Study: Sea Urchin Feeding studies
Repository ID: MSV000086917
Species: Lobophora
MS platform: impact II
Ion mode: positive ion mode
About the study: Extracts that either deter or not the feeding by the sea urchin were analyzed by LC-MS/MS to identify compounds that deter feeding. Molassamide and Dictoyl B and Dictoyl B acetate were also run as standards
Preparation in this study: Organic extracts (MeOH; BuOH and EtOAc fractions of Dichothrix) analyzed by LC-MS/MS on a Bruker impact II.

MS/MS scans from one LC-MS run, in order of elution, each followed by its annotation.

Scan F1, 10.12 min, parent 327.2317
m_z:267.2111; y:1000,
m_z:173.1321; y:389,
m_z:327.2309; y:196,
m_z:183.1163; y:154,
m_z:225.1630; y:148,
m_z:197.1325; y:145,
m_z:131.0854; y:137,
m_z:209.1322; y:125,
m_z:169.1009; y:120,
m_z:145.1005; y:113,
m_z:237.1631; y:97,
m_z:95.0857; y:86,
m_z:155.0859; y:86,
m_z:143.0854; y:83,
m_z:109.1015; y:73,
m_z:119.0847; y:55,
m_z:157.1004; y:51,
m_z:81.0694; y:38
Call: The ion is C22H31O2+.
Annotated peaks: 327.2309 precursor; 267.2111 C20H27+ (loss of C2H4O2); 237.1631 C18H21+ (loss of C4H10O2); 225.1630 C17H21+; 209.1322 C16H17+; 197.1325 C15H17+; 183.1163 C14H15+; 173.1321 C13H17+; 169.1009 C13H13+; 157.1004 C12H13+; 155.0859 C12H11+; 145.1005 C11H13+; 143.0854 C11H11+; 131.0854 C10H11+; 119.0847 C9H11+; 109.1015 C8H13+; 95.0857 C7H11+

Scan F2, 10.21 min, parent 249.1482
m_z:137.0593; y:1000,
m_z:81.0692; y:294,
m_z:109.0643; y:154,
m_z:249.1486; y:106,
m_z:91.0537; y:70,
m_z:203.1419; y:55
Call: The ion is C15H21O3+.
Annotated peaks: 249.1486 precursor; 203.1419 C14H19O+ (loss of CH2O2); 137.0593 C8H9O2+; 109.0643 C7H9O+; 91.0537 C7H7+; 81.0692 C6H9+

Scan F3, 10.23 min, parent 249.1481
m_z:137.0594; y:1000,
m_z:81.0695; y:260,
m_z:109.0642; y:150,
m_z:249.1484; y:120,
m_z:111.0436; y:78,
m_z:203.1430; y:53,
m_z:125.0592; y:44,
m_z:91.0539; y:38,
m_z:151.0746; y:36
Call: The ion is C15H21O3+.
Annotated peaks: 249.1484 precursor; 203.1430 C14H19O+ (loss of CH2O2); 137.0594 C8H9O2+; 125.0592 C7H9O2+; 111.0436 C6H7O2+; 109.0642 C7H9O+; 81.0695 C6H9+

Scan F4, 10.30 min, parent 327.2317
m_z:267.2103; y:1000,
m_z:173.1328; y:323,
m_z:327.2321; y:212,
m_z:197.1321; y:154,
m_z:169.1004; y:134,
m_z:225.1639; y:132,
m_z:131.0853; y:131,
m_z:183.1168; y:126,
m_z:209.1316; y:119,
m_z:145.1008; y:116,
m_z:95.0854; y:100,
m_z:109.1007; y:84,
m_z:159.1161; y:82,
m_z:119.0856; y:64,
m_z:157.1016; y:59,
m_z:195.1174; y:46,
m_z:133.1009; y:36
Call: The ion is C22H31O2+.
Annotated peaks: 327.2321 precursor; 267.2103 C20H27+ (loss of C2H4O2); 225.1639 C17H21+; 209.1316 C16H17+; 197.1321 C15H17+; 195.1174 C15H15+; 183.1168 C14H15+; 173.1328 C13H17+; 169.1004 C13H13+; 159.1161 C12H15+; 157.1016 C12H13+; 145.1008 C11H13+; 131.0853 C10H11+; 119.0856 C9H11+; 109.1007 C8H13+; 95.0854 C7H11+

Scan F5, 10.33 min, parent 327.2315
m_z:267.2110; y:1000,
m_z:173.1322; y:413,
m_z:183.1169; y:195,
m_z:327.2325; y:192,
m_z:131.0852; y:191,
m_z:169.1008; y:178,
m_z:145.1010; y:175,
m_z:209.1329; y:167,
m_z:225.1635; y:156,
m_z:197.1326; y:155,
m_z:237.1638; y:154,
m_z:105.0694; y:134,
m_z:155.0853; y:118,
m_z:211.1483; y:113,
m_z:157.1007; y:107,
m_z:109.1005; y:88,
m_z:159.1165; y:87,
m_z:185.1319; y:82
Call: The ion is C22H31O2+.
Annotated peaks: 327.2325 precursor; 267.2110 C20H27+ (loss of C2H4O2); 237.1638 C18H21+ (loss of C4H10O2); 225.1635 C17H21+; 211.1483 C16H19+; 209.1329 C16H17+; 197.1326 C15H17+; 185.1319 C14H17+; 183.1169 C14H15+; 173.1322 C13H17+; 169.1008 C13H13+; 159.1165 C12H15+; 157.1007 C12H13+; 155.0853 C12H11+; 145.1010 C11H13+; 131.0852 C10H11+; 109.1005 C8H13+; 105.0694 C8H9+

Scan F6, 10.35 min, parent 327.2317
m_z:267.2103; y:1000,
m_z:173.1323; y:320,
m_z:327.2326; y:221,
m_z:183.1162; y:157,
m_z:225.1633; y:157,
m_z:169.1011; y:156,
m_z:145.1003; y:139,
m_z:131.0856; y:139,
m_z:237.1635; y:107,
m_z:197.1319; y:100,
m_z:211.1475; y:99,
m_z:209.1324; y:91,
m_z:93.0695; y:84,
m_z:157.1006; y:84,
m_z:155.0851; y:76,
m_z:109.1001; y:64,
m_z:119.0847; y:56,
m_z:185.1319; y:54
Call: The ion is C22H31O2+.
Annotated peaks: 327.2326 precursor; 267.2103 C20H27+ (loss of C2H4O2); 237.1635 C18H21+ (loss of C4H10O2); 225.1633 C17H21+; 211.1475 C16H19+; 209.1324 C16H17+; 197.1319 C15H17+; 185.1319 C14H17+; 183.1162 C14H15+; 173.1323 C13H17+; 169.1011 C13H13+; 157.1006 C12H13+; 155.0851 C12H11+; 145.1003 C11H13+; 131.0856 C10H11+; 119.0847 C9H11+; 109.1001 C8H13+; 93.0695 C7H9+

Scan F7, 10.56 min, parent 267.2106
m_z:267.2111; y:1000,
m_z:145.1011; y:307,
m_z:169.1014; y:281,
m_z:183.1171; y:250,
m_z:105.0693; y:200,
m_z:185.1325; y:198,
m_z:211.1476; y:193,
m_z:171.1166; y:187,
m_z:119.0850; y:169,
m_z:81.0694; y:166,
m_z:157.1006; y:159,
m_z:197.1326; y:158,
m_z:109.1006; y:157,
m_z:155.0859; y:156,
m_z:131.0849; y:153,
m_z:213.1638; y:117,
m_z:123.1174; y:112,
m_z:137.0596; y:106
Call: The ion is C20H27+.
Annotated peaks: 267.2111 precursor; 213.1638 C16H21+ (loss of C4H6); 211.1476 C16H19+ (loss of C4H8); 197.1326 C15H17+ (loss of C5H10); 185.1325 C14H17+ (loss of C6H10); 183.1171 C14H15+ (loss of C6H12); 171.1166 C13H15+ (loss of C7H12); 169.1014 C13H13+ (loss of C7H14); 157.1006 C12H13+; 155.0859 C12H11+; 145.1011 C11H13+; 131.0849 C10H11+; 123.1174 C9H15+; 119.0850 C9H11+; 109.1006 C8H13+; 105.0693 C8H9+; 81.0694 C6H9+

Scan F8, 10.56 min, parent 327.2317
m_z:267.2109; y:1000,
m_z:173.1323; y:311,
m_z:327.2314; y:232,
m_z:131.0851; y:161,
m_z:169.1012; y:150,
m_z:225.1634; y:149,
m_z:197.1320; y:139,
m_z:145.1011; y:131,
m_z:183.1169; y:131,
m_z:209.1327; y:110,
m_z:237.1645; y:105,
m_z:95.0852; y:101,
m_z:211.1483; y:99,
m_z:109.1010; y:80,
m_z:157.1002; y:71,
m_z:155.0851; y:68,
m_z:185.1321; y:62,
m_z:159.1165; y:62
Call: The ion is C22H31O2+.
Annotated peaks: 327.2314 precursor; 267.2109 C20H27+ (loss of C2H4O2); 237.1645 C18H21+ (loss of C4H10O2); 225.1634 C17H21+; 211.1483 C16H19+; 209.1327 C16H17+; 197.1320 C15H17+; 185.1321 C14H17+; 183.1169 C14H15+; 173.1323 C13H17+; 169.1012 C13H13+; 159.1165 C12H15+; 157.1002 C12H13+; 155.0851 C12H11+; 145.1011 C11H13+; 131.0851 C10H11+; 109.1010 C8H13+; 95.0852 C7H11+

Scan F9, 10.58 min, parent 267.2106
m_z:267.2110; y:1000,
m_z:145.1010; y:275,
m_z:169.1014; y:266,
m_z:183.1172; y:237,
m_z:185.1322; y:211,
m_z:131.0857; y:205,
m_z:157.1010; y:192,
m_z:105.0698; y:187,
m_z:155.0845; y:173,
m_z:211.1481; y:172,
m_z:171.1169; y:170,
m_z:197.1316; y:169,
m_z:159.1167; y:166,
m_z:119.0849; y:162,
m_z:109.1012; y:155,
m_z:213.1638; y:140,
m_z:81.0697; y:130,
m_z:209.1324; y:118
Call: The ion is C20H27+.
Annotated peaks: 267.2110 precursor; 213.1638 C16H21+ (loss of C4H6); 211.1481 C16H19+ (loss of C4H8); 209.1324 C16H17+ (loss of C4H10); 197.1316 C15H17+ (loss of C5H10); 185.1322 C14H17+ (loss of C6H10); 183.1172 C14H15+ (loss of C6H12); 171.1169 C13H15+ (loss of C7H12); 169.1014 C13H13+ (loss of C7H14); 159.1167 C12H15+; 157.1010 C12H13+; 155.0845 C12H11+; 145.1010 C11H13+; 131.0857 C10H11+; 119.0849 C9H11+; 109.1012 C8H13+; 105.0698 C8H9+; 81.0697 C6H9+

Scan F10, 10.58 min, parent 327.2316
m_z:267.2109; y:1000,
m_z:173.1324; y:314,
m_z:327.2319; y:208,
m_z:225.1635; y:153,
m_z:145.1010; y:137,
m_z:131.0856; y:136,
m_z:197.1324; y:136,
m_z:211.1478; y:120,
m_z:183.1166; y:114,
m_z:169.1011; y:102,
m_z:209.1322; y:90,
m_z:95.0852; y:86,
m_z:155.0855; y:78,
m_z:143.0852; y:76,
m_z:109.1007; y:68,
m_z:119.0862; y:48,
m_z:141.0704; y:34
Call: The ion is C22H31O2+.
Annotated peaks: 327.2319 precursor; 267.2109 C20H27+ (loss of C2H4O2); 225.1635 C17H21+; 211.1478 C16H19+; 209.1322 C16H17+; 197.1324 C15H17+; 183.1166 C14H15+; 173.1324 C13H17+; 169.1011 C13H13+; 155.0855 C12H11+; 145.1010 C11H13+; 143.0852 C11H11+; 131.0856 C10H11+; 119.0862 C9H11+; 109.1007 C8H13+; 95.0852 C7H11+

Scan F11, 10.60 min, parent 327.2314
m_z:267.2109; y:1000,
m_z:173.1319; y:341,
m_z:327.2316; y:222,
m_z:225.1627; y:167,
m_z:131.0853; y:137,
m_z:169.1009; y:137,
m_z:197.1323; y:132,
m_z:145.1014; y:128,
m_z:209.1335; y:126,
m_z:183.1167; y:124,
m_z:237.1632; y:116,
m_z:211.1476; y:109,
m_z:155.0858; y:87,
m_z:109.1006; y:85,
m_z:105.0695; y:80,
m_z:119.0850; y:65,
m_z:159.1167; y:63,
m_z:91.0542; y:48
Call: The ion is C22H31O2+.
Annotated peaks: 327.2316 precursor; 267.2109 C20H27+ (loss of C2H4O2); 237.1632 C18H21+ (loss of C4H10O2); 225.1627 C17H21+; 211.1476 C16H19+; 197.1323 C15H17+; 183.1167 C14H15+; 173.1319 C13H17+; 169.1009 C13H13+; 159.1167 C12H15+; 155.0858 C12H11+; 145.1014 C11H13+; 131.0853 C10H11+; 119.0850 C9H11+; 109.1006 C8H13+; 105.0695 C8H9+; 91.0542 C7H7+

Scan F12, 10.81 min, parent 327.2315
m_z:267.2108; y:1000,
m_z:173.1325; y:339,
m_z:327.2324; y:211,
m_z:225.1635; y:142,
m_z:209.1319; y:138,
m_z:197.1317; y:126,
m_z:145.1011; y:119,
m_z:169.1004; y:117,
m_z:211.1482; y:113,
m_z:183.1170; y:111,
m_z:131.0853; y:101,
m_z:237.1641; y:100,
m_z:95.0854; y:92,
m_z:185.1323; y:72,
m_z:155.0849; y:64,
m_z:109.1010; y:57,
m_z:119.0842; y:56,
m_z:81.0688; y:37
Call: The ion is C22H31O2+.
Annotated peaks: 327.2324 precursor; 267.2108 C20H27+ (loss of C2H4O2); 237.1641 C18H21+ (loss of C4H10O2); 225.1635 C17H21+; 211.1482 C16H19+; 209.1319 C16H17+; 197.1317 C15H17+; 185.1323 C14H17+; 183.1170 C14H15+; 173.1325 C13H17+; 169.1004 C13H13+; 155.0849 C12H11+; 145.1011 C11H13+; 131.0853 C10H11+; 109.1010 C8H13+; 95.0854 C7H11+

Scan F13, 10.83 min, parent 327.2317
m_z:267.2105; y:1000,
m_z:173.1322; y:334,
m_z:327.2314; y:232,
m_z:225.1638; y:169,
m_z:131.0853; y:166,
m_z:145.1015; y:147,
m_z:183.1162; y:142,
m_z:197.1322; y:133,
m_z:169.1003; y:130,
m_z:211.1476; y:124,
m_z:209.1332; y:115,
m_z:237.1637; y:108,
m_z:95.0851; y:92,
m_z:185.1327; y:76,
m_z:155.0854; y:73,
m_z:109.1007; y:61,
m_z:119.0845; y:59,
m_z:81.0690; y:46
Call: The ion is C22H31O2+.
Annotated peaks: 327.2314 precursor; 267.2105 C20H27+ (loss of C2H4O2); 237.1637 C18H21+ (loss of C4H10O2); 225.1638 C17H21+; 211.1476 C16H19+; 197.1322 C15H17+; 185.1327 C14H17+; 183.1162 C14H15+; 173.1322 C13H17+; 169.1003 C13H13+; 155.0854 C12H11+; 145.1015 C11H13+; 131.0853 C10H11+; 119.0845 C9H11+; 109.1007 C8H13+; 95.0851 C7H11+; 81.0690 C6H9+

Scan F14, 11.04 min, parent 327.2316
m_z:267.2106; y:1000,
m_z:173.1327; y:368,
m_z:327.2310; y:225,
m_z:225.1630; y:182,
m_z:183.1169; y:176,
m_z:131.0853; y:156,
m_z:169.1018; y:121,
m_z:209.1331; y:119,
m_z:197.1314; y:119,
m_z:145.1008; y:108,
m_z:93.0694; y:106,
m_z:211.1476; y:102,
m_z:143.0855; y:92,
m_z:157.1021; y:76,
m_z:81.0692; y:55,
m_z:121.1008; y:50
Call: The ion is C22H31O2+.
Annotated peaks: 327.2310 precursor; 267.2106 C20H27+ (loss of C2H4O2); 225.1630 C17H21+; 211.1476 C16H19+; 209.1331 C16H17+; 197.1314 C15H17+; 183.1169 C14H15+; 173.1327 C13H17+; 169.1018 C13H13+; 145.1008 C11H13+; 143.0855 C11H11+; 131.0853 C10H11+; 121.1008 C9H13+; 93.0694 C7H9+; 81.0692 C6H9+

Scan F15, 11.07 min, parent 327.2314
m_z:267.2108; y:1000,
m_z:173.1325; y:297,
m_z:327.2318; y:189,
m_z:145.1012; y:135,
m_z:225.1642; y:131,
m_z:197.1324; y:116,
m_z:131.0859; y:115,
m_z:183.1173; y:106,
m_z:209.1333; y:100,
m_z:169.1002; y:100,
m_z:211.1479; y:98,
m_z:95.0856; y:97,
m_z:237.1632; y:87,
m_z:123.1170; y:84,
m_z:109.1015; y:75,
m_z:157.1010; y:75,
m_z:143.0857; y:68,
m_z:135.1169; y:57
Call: The ion is C22H31O2+.
Annotated peaks: 327.2318 precursor; 267.2108 C20H27+ (loss of C2H4O2); 237.1632 C18H21+ (loss of C4H10O2); 225.1642 C17H21+; 211.1479 C16H19+; 197.1324 C15H17+; 183.1173 C14H15+; 173.1325 C13H17+; 169.1002 C13H13+; 157.1010 C12H13+; 145.1012 C11H13+; 143.0857 C11H11+; 135.1169 C10H15+; 131.0859 C10H11+; 123.1170 C9H15+; 109.1015 C8H13+; 95.0856 C7H11+

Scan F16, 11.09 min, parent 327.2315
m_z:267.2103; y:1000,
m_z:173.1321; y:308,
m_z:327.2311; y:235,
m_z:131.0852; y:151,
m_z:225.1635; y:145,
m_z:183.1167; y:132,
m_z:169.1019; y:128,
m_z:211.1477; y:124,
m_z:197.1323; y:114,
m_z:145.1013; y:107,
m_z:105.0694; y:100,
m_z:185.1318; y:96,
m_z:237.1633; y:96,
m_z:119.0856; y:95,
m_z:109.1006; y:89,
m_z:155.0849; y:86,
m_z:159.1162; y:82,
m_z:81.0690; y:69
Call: The ion is C22H31O2+.
Annotated peaks: 327.2311 precursor; 267.2103 C20H27+ (loss of C2H4O2); 237.1633 C18H21+ (loss of C4H10O2); 225.1635 C17H21+; 211.1477 C16H19+; 197.1323 C15H17+; 185.1318 C14H17+; 183.1167 C14H15+; 173.1321 C13H17+; 169.1019 C13H13+; 159.1162 C12H15+; 155.0849 C12H11+; 145.1013 C11H13+; 131.0852 C10H11+; 119.0856 C9H11+; 109.1006 C8H13+; 105.0694 C8H9+; 81.0690 C6H9+

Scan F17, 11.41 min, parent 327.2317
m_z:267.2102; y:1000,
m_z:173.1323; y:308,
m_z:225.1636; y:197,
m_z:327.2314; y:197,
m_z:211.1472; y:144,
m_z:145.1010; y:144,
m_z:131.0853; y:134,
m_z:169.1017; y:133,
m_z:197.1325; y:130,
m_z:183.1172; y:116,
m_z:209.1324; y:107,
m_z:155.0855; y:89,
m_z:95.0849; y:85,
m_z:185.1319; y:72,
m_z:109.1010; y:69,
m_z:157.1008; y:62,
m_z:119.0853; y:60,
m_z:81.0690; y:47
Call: The ion is C22H31O2+.
Annotated peaks: 327.2314 precursor; 267.2102 C20H27+ (loss of C2H4O2); 225.1636 C17H21+; 211.1472 C16H19+; 209.1324 C16H17+; 197.1325 C15H17+; 185.1319 C14H17+; 183.1172 C14H15+; 173.1323 C13H17+; 169.1017 C13H13+; 157.1008 C12H13+; 155.0855 C12H11+; 145.1010 C11H13+; 131.0853 C10H11+; 119.0853 C9H11+; 109.1010 C8H13+; 95.0849 C7H11+; 81.0690 C6H9+

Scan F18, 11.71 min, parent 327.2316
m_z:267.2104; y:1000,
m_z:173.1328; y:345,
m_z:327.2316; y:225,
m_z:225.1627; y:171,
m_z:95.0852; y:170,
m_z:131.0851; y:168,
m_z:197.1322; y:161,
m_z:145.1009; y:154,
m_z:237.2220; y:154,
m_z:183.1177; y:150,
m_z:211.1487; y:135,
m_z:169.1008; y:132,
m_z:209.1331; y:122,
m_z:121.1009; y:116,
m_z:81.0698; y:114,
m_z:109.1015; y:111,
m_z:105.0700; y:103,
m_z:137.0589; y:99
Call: The ion is C22H31O2+.
Annotated peaks: 327.2316 precursor; 267.2104 C20H27+ (loss of C2H4O2); 225.1627 C17H21+; 211.1487 C16H19+; 209.1331 C16H17+; 197.1322 C15H17+; 173.1328 C13H17+; 169.1008 C13H13+; 145.1009 C11H13+; 137.0589 C8H9O2+; 131.0851 C10H11+; 121.1009 C9H13+; 109.1015 C8H13+; 105.0700 C8H9+; 95.0852 C7H11+; 81.0698 C6H9+

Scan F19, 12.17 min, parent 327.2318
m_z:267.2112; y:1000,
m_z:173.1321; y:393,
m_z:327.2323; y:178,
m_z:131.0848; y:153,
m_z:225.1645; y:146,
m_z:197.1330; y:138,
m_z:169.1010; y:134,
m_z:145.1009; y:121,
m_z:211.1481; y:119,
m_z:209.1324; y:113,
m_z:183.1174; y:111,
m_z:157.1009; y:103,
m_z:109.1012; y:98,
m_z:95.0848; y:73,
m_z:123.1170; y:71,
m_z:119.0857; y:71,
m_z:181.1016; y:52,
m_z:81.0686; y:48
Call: The ion is C22H31O2+.
Annotated peaks: 327.2323 precursor; 267.2112 C20H27+ (loss of C2H4O2); 225.1645 C17H21+; 211.1481 C16H19+; 209.1324 C16H17+; 197.1330 C15H17+; 183.1174 C14H15+; 181.1016 C14H13+; 173.1321 C13H17+; 169.1010 C13H13+; 157.1009 C12H13+; 145.1009 C11H13+; 131.0848 C10H11+; 123.1170 C9H15+; 119.0857 C9H11+; 109.1012 C8H13+; 95.0848 C7H11+

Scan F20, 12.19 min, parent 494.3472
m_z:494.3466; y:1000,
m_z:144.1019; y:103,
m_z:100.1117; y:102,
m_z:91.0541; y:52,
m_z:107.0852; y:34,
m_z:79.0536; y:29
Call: Ion formula probably C28H48NO6+.
Possible structures for C28H47NO6 [M+H]+ (probability): Holantosine A, COC1CC(OC2CCC3(C)C(CCC4C3CCC35COC(C)(O)C3CCC45O)C2)OC(C)C1N, p=18%; CC(C)(C)OC(=O)CCCCOCCCCCOCCCCCCNC(=O)OCc1ccccc1, p=8%; other, p=74%
Annotated peaks: 494.3466 precursor; 144.1019 C7H14NO2+; 107.0852 C8H11+; 100.1117 C6H14N+; 91.0541 C7H7+; 79.0536 C6H7+

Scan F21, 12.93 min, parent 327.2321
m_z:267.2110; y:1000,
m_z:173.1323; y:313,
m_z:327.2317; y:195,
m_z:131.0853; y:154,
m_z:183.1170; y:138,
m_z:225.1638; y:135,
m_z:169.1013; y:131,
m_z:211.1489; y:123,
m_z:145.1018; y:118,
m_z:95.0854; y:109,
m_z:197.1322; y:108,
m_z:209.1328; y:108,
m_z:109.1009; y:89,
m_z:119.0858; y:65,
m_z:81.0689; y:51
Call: The ion is C22H31O2+.
Annotated peaks: 327.2317 precursor; 267.2110 C20H27+ (loss of C2H4O2); 225.1638 C17H21+; 209.1328 C16H17+; 197.1322 C15H17+; 183.1170 C14H15+; 173.1323 C13H17+; 169.1013 C13H13+; 145.1018 C11H13+; 131.0853 C10H11+; 119.0858 C9H11+; 109.1009 C8H13+; 95.0854 C7H11+; 81.0689 C6H9+

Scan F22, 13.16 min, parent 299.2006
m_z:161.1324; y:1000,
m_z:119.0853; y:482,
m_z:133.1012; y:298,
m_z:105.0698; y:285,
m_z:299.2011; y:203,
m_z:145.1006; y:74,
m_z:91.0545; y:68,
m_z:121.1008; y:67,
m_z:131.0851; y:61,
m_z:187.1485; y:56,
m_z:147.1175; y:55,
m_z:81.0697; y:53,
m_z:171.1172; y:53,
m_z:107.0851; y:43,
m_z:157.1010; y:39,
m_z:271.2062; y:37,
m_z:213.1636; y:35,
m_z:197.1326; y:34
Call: The ion is C20H27O2+.
Annotated peaks: 299.2011 precursor; 187.1485 C14H19+; 171.1172 C13H15+; 161.1324 C12H17+; 147.1175 C11H15+; 145.1006 C11H13+; 133.1012 C10H13+; 131.0851 C10H11+; 121.1008 C9H13+; 119.0853 C9H11+; 107.0851 C8H11+; 105.0698 C8H9+; 91.0545 C7H7+; 81.0697 C6H9+

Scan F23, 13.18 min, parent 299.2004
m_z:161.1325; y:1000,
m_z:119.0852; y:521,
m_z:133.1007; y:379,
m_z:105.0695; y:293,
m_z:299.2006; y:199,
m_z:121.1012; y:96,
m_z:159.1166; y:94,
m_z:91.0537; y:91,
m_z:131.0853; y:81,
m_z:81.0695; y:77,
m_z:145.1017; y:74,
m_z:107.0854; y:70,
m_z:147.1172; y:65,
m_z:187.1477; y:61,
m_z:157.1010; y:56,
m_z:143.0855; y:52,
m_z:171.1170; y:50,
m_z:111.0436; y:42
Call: The ion is C20H27O2+.
Annotated peaks: 299.2006 precursor; 187.1477 C14H19+; 171.1170 C13H15+; 161.1325 C12H17+; 159.1166 C12H15+; 157.1010 C12H13+; 147.1172 C11H15+; 145.1017 C11H13+; 143.0855 C11H11+; 133.1007 C10H13+; 131.0853 C10H11+; 121.1012 C9H13+; 119.0852 C9H11+; 111.0436 C6H7O2+; 107.0854 C8H11+; 105.0695 C8H9+; 91.0537 C7H7+; 81.0695 C6H9+

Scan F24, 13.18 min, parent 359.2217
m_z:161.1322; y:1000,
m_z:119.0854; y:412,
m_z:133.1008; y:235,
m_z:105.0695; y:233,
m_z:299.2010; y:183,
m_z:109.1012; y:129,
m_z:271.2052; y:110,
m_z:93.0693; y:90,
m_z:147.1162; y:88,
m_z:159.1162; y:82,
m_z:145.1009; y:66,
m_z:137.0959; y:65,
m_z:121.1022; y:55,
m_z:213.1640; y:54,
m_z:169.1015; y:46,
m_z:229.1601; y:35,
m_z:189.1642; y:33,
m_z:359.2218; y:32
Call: The ion is C22H31O4+.
Annotated peaks: 359.2218 precursor; 299.2010 C20H27O2+ (loss of C2H4O2); 271.2052 C19H27O+ (loss of C3H4O3); 213.1640 C16H21+; 169.1015 C13H13+; 161.1322 C12H17+; 159.1162 C12H15+; 147.1162 C11H15+; 145.1009 C11H13+; 137.0959 C9H13O+; 133.1008 C10H13+; 119.0854 C9H11+; 109.1012 C8H13+; 105.0695 C8H9+; 93.0693 C7H9+

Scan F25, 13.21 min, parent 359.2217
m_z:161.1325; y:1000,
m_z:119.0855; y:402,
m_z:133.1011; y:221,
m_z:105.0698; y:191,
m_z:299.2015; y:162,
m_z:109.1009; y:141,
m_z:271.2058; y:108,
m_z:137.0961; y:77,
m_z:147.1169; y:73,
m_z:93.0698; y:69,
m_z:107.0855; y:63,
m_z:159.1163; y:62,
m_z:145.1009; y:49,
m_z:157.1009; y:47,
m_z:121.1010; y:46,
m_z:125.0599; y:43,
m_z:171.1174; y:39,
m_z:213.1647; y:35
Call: The ion is C22H31O4+.
Annotated peaks: 299.2015 C20H27O2+ (loss of C2H4O2); 271.2058 C19H27O+ (loss of C3H4O3); 161.1325 C12H17+; 159.1163 C12H15+; 157.1009 C12H13+; 147.1169 C11H15+; 145.1009 C11H13+; 137.0961 C9H13O+; 133.1011 C10H13+; 125.0599 C7H9O2+; 121.1010 C9H13+; 119.0855 C9H11+; 109.1009 C8H13+; 107.0855 C8H11+; 105.0698 C8H9+; 93.0698 C7H9+

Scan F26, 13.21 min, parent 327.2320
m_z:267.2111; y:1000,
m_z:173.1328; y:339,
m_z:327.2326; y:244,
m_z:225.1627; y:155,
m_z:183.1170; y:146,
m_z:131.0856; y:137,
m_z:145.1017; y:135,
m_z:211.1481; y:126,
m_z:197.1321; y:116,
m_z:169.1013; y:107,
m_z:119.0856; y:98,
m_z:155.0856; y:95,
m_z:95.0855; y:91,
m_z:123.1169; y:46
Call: The ion is C22H31O2+.
Annotated peaks: 327.2326 precursor; 267.2111 C20H27+ (loss of C2H4O2); 225.1627 C17H21+; 211.1481 C16H19+; 197.1321 C15H17+; 183.1170 C14H15+; 173.1328 C13H17+; 169.1013 C13H13+; 155.0856 C12H11+; 145.1017 C11H13+; 131.0856 C10H11+; 123.1169 C9H15+; 119.0856 C9H11+; 95.0855 C7H11+

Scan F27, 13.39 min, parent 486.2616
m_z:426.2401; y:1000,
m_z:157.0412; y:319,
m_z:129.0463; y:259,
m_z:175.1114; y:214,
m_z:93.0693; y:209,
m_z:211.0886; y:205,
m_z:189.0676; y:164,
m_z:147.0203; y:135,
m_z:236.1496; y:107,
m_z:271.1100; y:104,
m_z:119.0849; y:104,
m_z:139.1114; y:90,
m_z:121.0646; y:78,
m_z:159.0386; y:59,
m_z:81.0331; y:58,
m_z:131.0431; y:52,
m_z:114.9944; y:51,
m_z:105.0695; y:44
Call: The ion is C25H41ClNO6+.
Possible structures for C25H40ClNO6 [M+H]+ (probability): COC(=O)C(Cl)=CC(C)CC(C)C(=O)CC(CCNC(=O)CCC=CC(C)(C)C)OC(C)=O (in silico), p=14%; other, p=86%
Annotated peaks: 426.2401 C23H37ClNO4+ (loss of C2H4O2); 271.1100 C14H20ClO3+; 236.1496 C10H22NO5+; 211.0886 C12H16ClO+; 189.0676 C9H14ClO2+; 175.1114 C12H15O+; 157.0412 C8H10ClO+; 147.0203 C6H8ClO2+; 139.1114 C9H15O+; 129.0463 C7H10Cl+; 121.0646 C8H9O+; 119.0849 C9H11+; 114.9944 C5H4ClO+; 105.0695 C8H9+; 93.0693 C7H9+; 81.0331 C5H5O+

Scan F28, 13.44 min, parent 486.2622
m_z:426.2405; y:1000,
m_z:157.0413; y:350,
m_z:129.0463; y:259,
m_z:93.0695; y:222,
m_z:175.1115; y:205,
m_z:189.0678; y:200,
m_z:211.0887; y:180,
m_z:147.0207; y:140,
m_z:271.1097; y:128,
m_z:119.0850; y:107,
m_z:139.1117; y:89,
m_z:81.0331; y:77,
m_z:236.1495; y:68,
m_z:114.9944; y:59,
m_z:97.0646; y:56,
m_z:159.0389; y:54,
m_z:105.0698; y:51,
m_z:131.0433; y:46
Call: The ion is C25H41ClNO6+.
Possible structures for C25H40ClNO6 [M+H]+ (probability): COC(=O)C(Cl)=CC(C)CC(C)C(=O)CC(CCNC(=O)CCC=CC(C)(C)C)OC(C)=O (in silico), p=14%; other, p=86%
Annotated peaks: 426.2405 C23H37ClNO4+ (loss of C2H4O2); 271.1097 C14H20ClO3+; 236.1495 C10H22NO5+; 211.0887 C12H16ClO+; 189.0678 C9H14ClO2+; 175.1115 C12H15O+; 157.0413 C8H10ClO+; 147.0207 C6H8ClO2+; 139.1117 C9H15O+; 129.0463 C7H10Cl+; 119.0850 C9H11+; 114.9944 C5H4ClO+; 105.0698 C8H9+; 97.0646 C6H9O+; 93.0695 C7H9+; 81.0331 C5H5O+

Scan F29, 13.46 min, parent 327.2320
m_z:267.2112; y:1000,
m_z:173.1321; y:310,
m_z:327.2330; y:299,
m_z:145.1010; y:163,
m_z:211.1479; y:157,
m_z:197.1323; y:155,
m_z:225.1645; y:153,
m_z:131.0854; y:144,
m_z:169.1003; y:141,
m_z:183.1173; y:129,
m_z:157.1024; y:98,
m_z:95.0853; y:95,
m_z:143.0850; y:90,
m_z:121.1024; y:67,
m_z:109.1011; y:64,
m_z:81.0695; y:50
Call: The ion is C22H31O2+.
Annotated peaks: 327.2330 precursor; 267.2112 C20H27+ (loss of C2H4O2); 225.1645 C17H21+; 211.1479 C16H19+; 197.1323 C15H17+; 183.1173 C14H15+; 173.1321 C13H17+; 169.1003 C13H13+; 145.1010 C11H13+; 143.0850 C11H11+; 131.0854 C10H11+; 109.1011 C8H13+; 95.0853 C7H11+; 81.0695 C6H9+
